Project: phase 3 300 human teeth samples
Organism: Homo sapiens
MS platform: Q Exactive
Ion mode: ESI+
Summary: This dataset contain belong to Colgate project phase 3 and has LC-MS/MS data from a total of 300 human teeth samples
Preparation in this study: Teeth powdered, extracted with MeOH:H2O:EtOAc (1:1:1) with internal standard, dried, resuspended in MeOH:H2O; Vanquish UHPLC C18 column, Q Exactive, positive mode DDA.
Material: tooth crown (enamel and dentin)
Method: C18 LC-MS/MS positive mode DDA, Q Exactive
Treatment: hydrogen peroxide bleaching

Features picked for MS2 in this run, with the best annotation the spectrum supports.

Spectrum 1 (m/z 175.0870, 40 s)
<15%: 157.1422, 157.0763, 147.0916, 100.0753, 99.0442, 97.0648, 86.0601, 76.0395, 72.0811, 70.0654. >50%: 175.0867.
Ion formula probably C10H11N2O+. (p = 0.80).
Peak assignments: 175.0867 precursor | 157.0763 C10H9N2+ (H2O lost) | 147.0916 C9H11N2+ (CO lost) | 97.0648 C6H9O+ (C4H2N2 lost) | 86.0601 C4H8NO+ (C6H3N lost) | 70.0654 C4H8N+

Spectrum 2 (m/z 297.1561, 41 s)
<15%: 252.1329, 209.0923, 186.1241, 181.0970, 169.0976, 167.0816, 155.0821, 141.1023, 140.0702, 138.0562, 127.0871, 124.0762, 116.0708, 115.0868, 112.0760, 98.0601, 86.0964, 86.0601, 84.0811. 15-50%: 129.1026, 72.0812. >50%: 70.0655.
Ion C13H21N4O4+, likely [M+H]+ of C13H20N4O4; structure open. (p = 0.98).
Peak assignments: 209.0923 C10H13N2O3+ (C3H8N2O lost) | 186.1241 C8H16N3O2+ | 181.0970 C9H13N2O2+ | 169.0976 C8H13N2O2+ | 167.0816 C8H11N2O2+ | 155.0821 C7H11N2O2+ | 141.1023 C7H13N2O+ | 140.0702 C7H10NO2+ | 138.0562 C7H8NO2+ | 129.1026 C6H13N2O+ | 127.0871 C6H11N2O+ | 124.0762 C7H10NO+ | 116.0708 C5H10NO2+ | 115.0868 C5H11N2O+ | 112.0760 C6H10NO+ | 98.0601 C5H8NO+ | 86.0964 C5H12N+ | 86.0601 C4H8NO+ | 84.0811 C5H10N+ | 72.0812 C4H10N+ | 70.0655 C4H8N+

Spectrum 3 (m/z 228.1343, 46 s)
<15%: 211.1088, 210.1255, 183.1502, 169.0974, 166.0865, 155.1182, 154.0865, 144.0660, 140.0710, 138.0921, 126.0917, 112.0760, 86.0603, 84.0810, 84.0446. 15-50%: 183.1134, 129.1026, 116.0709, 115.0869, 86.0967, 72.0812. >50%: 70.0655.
Ion formula C10H18N3O3+; adduct and structure open. (p = 0.91).
Peak assignments: 183.1134 C9H15N2O2+ (CH3NO lost) | 154.0865 C8H12NO2+ (C2H6N2O lost) | 140.0710 C7H10NO2+ (C3H8N2O lost) | 129.1026 C6H13N2O+ (C4H5NO2 lost) | 126.0917 C7H12NO+ | 116.0709 C5H10NO2+ | 115.0869 C5H11N2O+ | 112.0760 C6H10NO+ | 86.0967 C5H12N+ | 86.0603 C4H8NO+ | 84.0810 C5H10N+ | 84.0446 C4H6NO+ | 72.0812 C4H10N+ | 70.0655 C4H8N+

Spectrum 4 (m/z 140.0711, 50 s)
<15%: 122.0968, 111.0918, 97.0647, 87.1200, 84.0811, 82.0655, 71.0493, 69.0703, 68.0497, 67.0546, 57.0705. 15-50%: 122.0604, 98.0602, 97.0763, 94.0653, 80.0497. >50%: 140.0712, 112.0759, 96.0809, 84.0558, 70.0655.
Ion formula C7H10NO2+; adduct and structure open. (p = 0.99).
Peak assignments: 140.0712 precursor | 122.0604 C7H8NO+ (H2O lost) | 112.0759 C6H10NO+ (CO lost) | 98.0602 C5H8NO+ (C2H2O lost) | 97.0647 C6H9O+ (HNCO lost) | 96.0809 C6H10N+ (CO2 lost) | 94.0653 C6H8N+ (CH2O2 lost) | 84.0811 C5H10N+ (C2O2 lost) | 82.0655 C5H8N+ (C2H2O2 lost) | 80.0497 C5H6N+ (C2H4O2 lost) | 71.0493 C4H7O+ (C3H3NO lost) | 70.0655 C4H8N+ (C3H2O2 lost) | 69.0703 C5H9+ (C2HNO2 lost) | 68.0497 C4H6N+ (C3H4O2 lost) | 67.0546 C5H7+ (C2H3NO2 lost) | 57.0705 C4H9+ (C3HNO2 lost)

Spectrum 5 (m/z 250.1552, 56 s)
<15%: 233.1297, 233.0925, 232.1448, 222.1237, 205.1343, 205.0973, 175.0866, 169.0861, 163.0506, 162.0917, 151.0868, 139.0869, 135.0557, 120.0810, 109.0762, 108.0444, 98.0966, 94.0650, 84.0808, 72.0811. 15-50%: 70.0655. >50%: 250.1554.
Ion formula C13H20N3O2+; adduct and structure open. Another ion of the same compound would help confirm this. (p = 0.92).
Peak assignments: 250.1554 precursor | 233.1297 C13H17N2O2+ (NH3 lost) | 232.1448 C13H18N3O+ (H2O lost) | 222.1237 C11H16N3O2+ (C2H4 lost) | 205.1343 C12H17N2O+ (CH3NO lost) | 205.0973 C11H13N2O2+ (C2H7N lost) | 175.0866 C10H11N2O+ (C3H9NO lost) | 163.0506 C8H7N2O2+ (C5H13N lost) | 162.0917 C10H12NO+ (C3H8N2O lost) | 151.0868 C8H11N2O+ (C5H9NO lost) | 139.0869 C7H11N2O+ | 135.0557 C7H7N2O+ | 120.0810 C8H10N+ | 109.0762 C6H9N2+ | 108.0444 C6H6NO+ | 98.0966 C6H12N+ | 94.0650 C6H8N+ | 84.0808 C5H10N+ | 72.0811 C4H10N+ | 70.0655 C4H8N+

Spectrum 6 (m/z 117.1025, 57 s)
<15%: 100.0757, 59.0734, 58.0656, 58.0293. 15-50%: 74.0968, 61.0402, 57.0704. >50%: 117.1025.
Ion C5H13N2O+, likely [M+H]+ of C5H12N2O; structure open. (p = 0.97).
Peak assignments: 117.1025 precursor | 100.0757 C5H10NO+ (NH3 lost) | 74.0968 C4H12N+ (HNCO lost) | 58.0656 C3H8N+ (C2H5NO lost) | 58.0293 C2H4NO+ (C3H9N lost) | 57.0704 C4H9+ (CH4N2O lost)

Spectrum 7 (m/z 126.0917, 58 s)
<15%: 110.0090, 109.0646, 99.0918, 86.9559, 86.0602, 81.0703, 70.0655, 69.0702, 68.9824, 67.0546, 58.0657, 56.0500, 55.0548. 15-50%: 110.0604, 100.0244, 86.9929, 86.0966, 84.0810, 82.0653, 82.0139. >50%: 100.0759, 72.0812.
Ion formula C7H12NO+; adduct and structure open. (p = 0.99).
Peak assignments: 110.0604 C6H8NO+ (CH4 lost) | 109.0646 C7H9O+ (NH3 lost) | 100.0759 C5H10NO+ (C2H2 lost) | 86.0602 C4H8NO+ (C3H4 lost) | 84.0810 C5H10N+ (C2H2O lost) | 82.0653 C5H8N+ (C2H4O lost) | 81.0703 C6H9+ (CH3NO lost) | 72.0812 C4H10N+ (C3H2O lost) | 70.0655 C4H8N+ (C3H4O lost) | 69.0702 C5H9+ (C2H3NO lost) | 67.0546 C5H7+ (C2H5NO lost) | 58.0657 C3H8N+ (C4H4O lost) | 56.0500 C3H6N+ (C4H6O lost) | 55.0548 C4H7+ (C3H5NO lost)

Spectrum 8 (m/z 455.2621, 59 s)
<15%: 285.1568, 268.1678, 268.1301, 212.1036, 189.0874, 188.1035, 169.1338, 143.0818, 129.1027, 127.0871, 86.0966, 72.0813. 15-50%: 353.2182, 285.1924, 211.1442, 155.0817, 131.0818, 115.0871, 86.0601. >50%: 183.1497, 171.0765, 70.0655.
Ion C20H35N6O6+, likely [M+H]+ of C20H34N6O6; structure open. (p = 0.99).
Peak assignments: 353.2182 C17H29N4O4+ | 285.1924 C13H25N4O3+ | 285.1568 C12H21N4O4+ | 268.1301 C12H18N3O4+ | 212.1036 C9H14N3O3+ | 211.1442 C11H19N2O2+ | 189.0874 C7H13N2O4+ | 188.1035 C7H14N3O3+ | 183.1497 C10H19N2O+ | 171.0765 C7H11N2O3+ | 169.1338 C9H17N2O+ | 155.0817 C7H11N2O2+ | 143.0818 C6H11N2O2+ | 131.0818 C5H11N2O2+ | 129.1027 C6H13N2O+ | 127.0871 C6H11N2O+ | 115.0871 C5H11N2O+ | 86.0966 C5H12N+ | 86.0601 C4H8NO+ | 72.0813 C4H10N+ | 70.0655 C4H8N+

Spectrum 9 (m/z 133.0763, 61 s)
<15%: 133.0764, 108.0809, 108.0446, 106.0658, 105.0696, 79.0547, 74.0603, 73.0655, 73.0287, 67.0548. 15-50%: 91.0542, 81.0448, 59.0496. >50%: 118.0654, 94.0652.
Ion formula probably C8H9N2+. (p = 0.78).
Peak assignments: 133.0764 precursor | 106.0658 C7H8N+ (HCN lost) | 94.0652 C6H8N+ (C2HN lost) | 91.0542 C7H7+ (CH2N2 lost) | 81.0448 C4H5N2+ (C4H4 lost) | 79.0547 C6H7+ (C2H2N2 lost) | 67.0548 C5H7+ (C3H2N2 lost)

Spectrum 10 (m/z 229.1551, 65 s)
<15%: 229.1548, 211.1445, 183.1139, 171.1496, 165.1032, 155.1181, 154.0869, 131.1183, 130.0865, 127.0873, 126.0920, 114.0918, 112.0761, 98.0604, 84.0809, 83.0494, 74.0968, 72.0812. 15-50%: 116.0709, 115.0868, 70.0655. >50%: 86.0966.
Ion C11H21N2O3+, likely [M+H]+ of C11H20N2O3; structure open. Likely class: Carboxylic acids and derivatives. (p = 0.92).
Candidates for C11H20N2O3 [M+H]+, with the chance of each: Leucylproline, CC(C)CC(N)C(=O)N1CCCC1C(=O)O 0.15 | none of these 0.85
Peak assignments: 229.1548 precursor | 211.1445 C11H19N2O2+ (H2O lost) | 171.1496 C9H19N2O+ (C2H2O2 lost) | 165.1032 C9H13N2O+ (C2H8O2 lost) | 155.1181 C8H15N2O+ (C3H6O2 lost) | 154.0869 C8H12NO2+ (C3H9NO lost) | 131.1183 C6H15N2O+ (C5H6O2 lost) | 130.0865 C6H12NO2+ (C5H9NO lost) | 127.0873 C6H11N2O+ | 126.0920 C7H12NO+ | 116.0709 C5H10NO2+ | 115.0868 C5H11N2O+ | 114.0918 C6H12NO+ | 98.0604 C5H8NO+ | 86.0966 C5H12N+ | 84.0809 C5H10N+ | 72.0812 C4H10N+ | 70.0655 C4H8N+

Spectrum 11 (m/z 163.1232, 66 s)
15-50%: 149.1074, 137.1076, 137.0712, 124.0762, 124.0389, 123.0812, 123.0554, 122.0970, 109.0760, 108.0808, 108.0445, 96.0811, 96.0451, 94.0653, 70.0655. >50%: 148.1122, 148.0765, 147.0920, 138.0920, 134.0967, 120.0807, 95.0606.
Ion formula C10H15N2+; adduct and structure open. (p = 0.97).
Peak assignments: 149.1074 C9H13N2+ (CH2 lost) | 147.0920 C9H11N2+ (CH4 lost) | 137.1076 C8H13N2+ (C2H2 lost) | 134.0967 C9H12N+ (CH3N lost) | 122.0970 C8H12N+ (C2H3N lost) | 120.0807 C8H10N+ (C2H5N lost) | 109.0760 C6H9N2+ (C4H6 lost) | 108.0808 C7H10N+ (C3H5N lost) | 96.0811 C6H10N+ (C4H5N lost) | 95.0606 C5H7N2+ (C5H8 lost) | 94.0653 C6H8N+ (C4H7N lost) | 70.0655 C4H8N+ (C6H7N lost)

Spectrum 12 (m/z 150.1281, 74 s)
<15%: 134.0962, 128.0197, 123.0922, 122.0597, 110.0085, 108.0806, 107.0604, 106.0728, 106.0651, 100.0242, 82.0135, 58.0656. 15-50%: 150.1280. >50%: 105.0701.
Ion formula C10H16N+; adduct and structure open. (p = 1.00).
Peak assignments: 150.1280 precursor | 108.0806 C7H10N+ (C3H6 lost) | 105.0701 C8H9+ (C2H7N lost)

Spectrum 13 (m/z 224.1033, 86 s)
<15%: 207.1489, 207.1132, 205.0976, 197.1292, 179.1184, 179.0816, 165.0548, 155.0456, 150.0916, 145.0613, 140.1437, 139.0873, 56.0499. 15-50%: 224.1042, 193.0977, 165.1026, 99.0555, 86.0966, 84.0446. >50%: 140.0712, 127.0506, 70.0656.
Ion formula C10H14N3O3+; adduct and structure open. (p = 0.91).
Peak assignments: 224.1042 precursor | 179.0816 C9H11N2O2+ (CH3NO lost) | 165.1026 C9H13N2O+ (CHNO2 lost) | 165.0548 C9H9O3+ (CH5N3 lost) | 155.0456 C6H7N2O3+ (C4H7N lost) | 150.0916 C9H12NO+ (CH2N2O2 lost) | 145.0613 C5H9N2O3+ (C5H5N lost) | 140.0712 C7H10NO2+ (C3H4N2O lost) | 139.0873 C7H11N2O+ (C3H3NO2 lost) | 127.0506 C5H7N2O2+ (C5H7NO lost) | 99.0555 C4H7N2O+ | 84.0446 C4H6NO+ | 70.0656 C4H8N+ | 56.0499 C3H6N+

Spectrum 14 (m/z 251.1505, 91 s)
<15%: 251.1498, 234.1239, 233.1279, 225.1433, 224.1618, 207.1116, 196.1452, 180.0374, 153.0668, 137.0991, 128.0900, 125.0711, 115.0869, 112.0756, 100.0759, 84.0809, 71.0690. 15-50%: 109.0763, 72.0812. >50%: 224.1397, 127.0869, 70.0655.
Ion formula probably C12H19N4O2+. (p = 0.77).
Peak assignments: 251.1498 precursor | 224.1397 C11H18N3O2+ (HCN lost) | 127.0869 C6H11N2O+ | 115.0869 C5H11N2O+ | 109.0763 C6H9N2+ | 84.0809 C5H10N+ | 72.0812 C4H10N+ | 70.0655 C4H8N+

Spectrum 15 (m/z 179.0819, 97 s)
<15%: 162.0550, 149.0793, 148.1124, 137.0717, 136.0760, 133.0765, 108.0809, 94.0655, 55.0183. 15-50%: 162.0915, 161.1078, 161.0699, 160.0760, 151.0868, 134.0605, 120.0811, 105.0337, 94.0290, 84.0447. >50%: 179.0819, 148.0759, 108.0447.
Ion formula C9H11N2O2+; adduct and structure open. (p = 0.98).
Peak assignments: 179.0819 precursor | 162.0550 C9H8NO2+ (NH3 lost) | 151.0868 C8H11N2O+ (CO lost) | 137.0717 C7H9N2O+ (C2H2O lost) | 136.0760 C8H10NO+ (HNCO lost) | 134.0605 C8H8NO+ (CH3NO lost) | 133.0765 C8H9N2+ (CH2O2 lost) | 120.0811 C8H10N+ (CHNO2 lost) | 108.0809 C7H10N+ (C2HNO2 lost) | 108.0447 C6H6NO+ (C3H5NO lost) | 105.0337 C7H5O+ (C2H6N2O lost) | 94.0655 C6H8N+ (C3H3NO2 lost) | 94.0290 C5H4NO+ (C4H7NO lost) | 84.0447 C4H6NO+ (C5H5NO lost) | 55.0183 C3H3O+

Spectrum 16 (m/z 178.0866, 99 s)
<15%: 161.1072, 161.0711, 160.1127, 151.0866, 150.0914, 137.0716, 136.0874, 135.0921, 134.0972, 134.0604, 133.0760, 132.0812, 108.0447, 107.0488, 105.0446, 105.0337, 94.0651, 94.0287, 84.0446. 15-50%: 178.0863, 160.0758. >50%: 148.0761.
Ion formula C10H12NO2+; adduct and structure open. (p = 1.00).
Peak assignments: 178.0863 precursor | 160.0758 C10H10NO+ (H2O lost) | 150.0914 C9H12NO+ (CO lost) | 148.0761 C9H10NO+ (CH2O lost) | 132.0812 C9H10N+ (CH2O2 lost) | 108.0447 C6H6NO+ (C4H6O lost) | 105.0337 C7H5O+ (C3H7NO lost) | 94.0651 C6H8N+ (C4H4O2 lost) | 84.0446 C4H6NO+ (C6H6O lost)

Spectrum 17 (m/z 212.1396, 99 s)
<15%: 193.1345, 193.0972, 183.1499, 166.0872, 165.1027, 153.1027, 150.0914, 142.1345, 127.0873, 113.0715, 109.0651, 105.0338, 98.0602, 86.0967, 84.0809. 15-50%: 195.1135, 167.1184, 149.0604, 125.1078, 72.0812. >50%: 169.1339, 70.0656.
Ion formula C10H18N3O2+; adduct and structure open. (p = 1.00).
Peak assignments: 195.1135 C10H15N2O2+ (NH3 lost) | 169.1339 C9H17N2O+ (HNCO lost) | 167.1184 C9H15N2O+ (CH3NO lost) | 166.0872 C9H12NO2+ (CH6N2 lost) | 165.1027 C9H13N2O+ (CH5NO lost) | 153.1027 C8H13N2O+ (C2H5NO lost) | 150.0914 C9H12NO+ (CH6N2O lost) | 142.1345 C7H16N3+ (C3H2O2 lost) | 127.0873 C6H11N2O+ (C4H7NO lost) | 125.1078 C7H13N2+ (C3H5NO2 lost) | 113.0715 C5H9N2O+ (C5H9NO lost) | 109.0651 C7H9O+ | 105.0338 C7H5O+ | 98.0602 C5H8NO+ | 86.0967 C5H12N+ | 84.0809 C5H10N+ | 72.0812 C4H10N+ | 70.0656 C4H8N+

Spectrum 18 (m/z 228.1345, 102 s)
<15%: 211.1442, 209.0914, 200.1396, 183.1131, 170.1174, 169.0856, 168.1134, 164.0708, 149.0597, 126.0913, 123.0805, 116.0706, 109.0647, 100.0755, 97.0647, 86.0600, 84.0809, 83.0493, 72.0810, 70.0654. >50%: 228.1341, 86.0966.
Ion formula C10H18N3O3+; adduct and structure open. Another ion of the same compound would help confirm this. (p = 0.92).
Peak assignments: 228.1341 precursor | 200.1396 C9H18N3O2+ (CO lost) | 183.1131 C9H15N2O2+ (CH3NO lost) | 169.0856 C9H13O3+ (CH5N3 lost) | 168.1134 C8H14N3O+ (C2H4O2 lost) | 164.0708 C9H10NO2+ (CH8N2O lost) | 149.0597 C9H9O2+ (CH9N3O lost) | 126.0913 C7H12NO+ | 123.0805 C8H11O+ | 116.0706 C5H10NO2+ | 109.0647 C7H9O+ | 86.0966 C5H12N+ | 86.0600 C4H8NO+ | 84.0809 C5H10N+ | 72.0810 C4H10N+ | 70.0654 C4H8N+

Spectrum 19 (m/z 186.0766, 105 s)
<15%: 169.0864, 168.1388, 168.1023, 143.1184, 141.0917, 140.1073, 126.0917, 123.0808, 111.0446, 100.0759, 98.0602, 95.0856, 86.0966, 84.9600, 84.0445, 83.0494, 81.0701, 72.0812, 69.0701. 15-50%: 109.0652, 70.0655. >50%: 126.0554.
Ion formula C8H12NO4+; adduct and structure open. (p = 0.97).
Peak assignments: 126.0554 C6H8NO2+ (C2H4O2 lost) | 109.0652 C7H9O+ (CH3NO3 lost) | 98.0602 C5H8NO+ (C3H4O3 lost) | 86.0966 C5H12N+ (C3O4 lost) | 84.0445 C4H6NO+ | 83.0494 C5H7O+ | 81.0701 C6H9+ | 72.0812 C4H10N+ | 70.0655 C4H8N+ | 69.0701 C5H9+

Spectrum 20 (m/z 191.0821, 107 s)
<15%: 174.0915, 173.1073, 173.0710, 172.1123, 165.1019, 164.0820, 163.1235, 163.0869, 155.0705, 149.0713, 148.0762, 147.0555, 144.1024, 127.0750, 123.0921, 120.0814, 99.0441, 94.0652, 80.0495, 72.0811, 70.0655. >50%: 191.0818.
Ion formula probably C10H11N2O2+. (p = 0.51).
Peak assignments: 191.0818 precursor | 173.0710 C10H9N2O+ (H2O lost) | 163.0869 C9H11N2O+ (CO lost) | 149.0713 C8H9N2O+ (C2H2O lost) | 148.0762 C9H10NO+ (HNCO lost) | 147.0555 C8H7N2O+ (C2H4O lost) | 120.0814 C8H10N+ (C2HNO2 lost) | 99.0441 C5H7O2+ (C5H4N2 lost) | 94.0652 C6H8N+ (C4H3NO2 lost) | 80.0495 C5H6N+ | 70.0655 C4H8N+

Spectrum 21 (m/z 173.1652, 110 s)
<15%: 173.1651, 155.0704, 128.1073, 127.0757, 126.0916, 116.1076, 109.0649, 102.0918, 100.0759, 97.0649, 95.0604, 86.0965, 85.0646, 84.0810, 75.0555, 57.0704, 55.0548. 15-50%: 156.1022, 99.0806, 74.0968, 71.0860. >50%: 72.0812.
Ion C9H21N2O+, likely [M+H]+ of C9H20N2O; structure open. (p = 0.93).
Peak assignments: 173.1651 precursor | 128.1073 C7H14NO+ (C2H7N lost) | 99.0806 C6H11O+ (C3H10N2 lost) | 86.0965 C5H12N+ (C4H9NO lost) | 84.0810 C5H10N+ (C4H11NO lost) | 75.0555 C2H7N2O+ (C7H14 lost) | 74.0968 C4H12N+ (C5H9NO lost) | 72.0812 C4H10N+ | 71.0860 C5H11+ | 55.0548 C4H7+

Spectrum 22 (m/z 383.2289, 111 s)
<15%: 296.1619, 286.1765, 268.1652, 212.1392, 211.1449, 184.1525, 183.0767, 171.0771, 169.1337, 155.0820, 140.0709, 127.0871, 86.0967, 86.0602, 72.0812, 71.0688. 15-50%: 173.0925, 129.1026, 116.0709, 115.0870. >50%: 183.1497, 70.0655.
Ion C18H31N4O5+, likely [M+H]+ of C18H30N4O5; structure open. (p = 0.95).
Candidates for C18H30N4O5 [M+H]+, with the chance of each: CCC(C)C(NC(=O)C1CCCN1)C(=O)NCC(=O)N1CCCC1C(=O)O (in silico) 0.07 | CC(C)CC(NC(=O)C1CCCN1)C(=O)NCC(=O)N1CCCC1C(=O)O (in silico) 0.06 | none of these 0.87
Peak assignments: 296.1619 C14H22N3O4+ (C4H9NO lost) | 286.1765 C13H24N3O4+ (C5H7NO lost) | 211.1449 C11H19N2O2+ | 183.1497 C10H19N2O+ | 173.0925 C7H13N2O3+ | 169.1337 C9H17N2O+ | 155.0820 C7H11N2O2+ | 129.1026 C6H13N2O+ | 127.0871 C6H11N2O+ | 116.0709 C5H10NO2+ | 115.0870 C5H11N2O+ | 86.0967 C5H12N+ | 86.0602 C4H8NO+ | 72.0812 C4H10N+ | 70.0655 C4H8N+

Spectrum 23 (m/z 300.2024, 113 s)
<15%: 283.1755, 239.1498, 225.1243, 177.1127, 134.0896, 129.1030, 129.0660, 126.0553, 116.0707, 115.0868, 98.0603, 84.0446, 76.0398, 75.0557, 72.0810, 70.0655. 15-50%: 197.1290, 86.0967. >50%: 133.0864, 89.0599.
Ion formula C12H30NO7+; adduct and structure open. (p = 1.00).
Peak assignments: 283.1755 C12H27O7+ (NH3 lost) | 133.0864 C6H13O3+ | 89.0599 C4H9O2+

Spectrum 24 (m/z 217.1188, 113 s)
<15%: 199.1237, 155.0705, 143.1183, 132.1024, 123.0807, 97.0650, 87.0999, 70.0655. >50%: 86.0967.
Ion C9H17N2O4+, likely [M+H]+ of C9H16N2O4; structure open. (p = 0.99).
Candidates for C9H16N2O4 [M+H]+, with the chance of each: 2-[(2-formamidoacetyl)amino]-4-methylpentanoic acid, CC(C)CC(NC(=O)CNC=O)C(=O)O 0.18 | none of these 0.82
Peak assignments: 143.1183 C7H15N2O+ (C2H2O3 lost) | 132.1024 C6H14NO2+ (C3H3NO2 lost) | 86.0967 C5H12N+

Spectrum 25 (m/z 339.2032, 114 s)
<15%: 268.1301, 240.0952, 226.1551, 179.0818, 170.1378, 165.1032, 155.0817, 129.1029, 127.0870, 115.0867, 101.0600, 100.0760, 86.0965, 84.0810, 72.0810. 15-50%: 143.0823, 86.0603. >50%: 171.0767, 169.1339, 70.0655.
Ion C16H27N4O4+, likely [M+H]+ of C16H26N4O4; structure open. (p = 0.99).
Peak assignments: 268.1301 C12H18N3O4+ (C4H9N lost) | 226.1551 C11H20N3O2+ | 171.0767 C7H11N2O3+ | 169.1339 C9H17N2O+ | 155.0817 C7H11N2O2+ | 143.0823 C6H11N2O2+ | 127.0870 C6H11N2O+ | 115.0867 C5H11N2O+ | 100.0760 C5H10NO+ | 86.0965 C5H12N+ | 86.0603 C4H8NO+ | 84.0810 C5H10N+ | 72.0810 C4H10N+ | 70.0655 C4H8N+
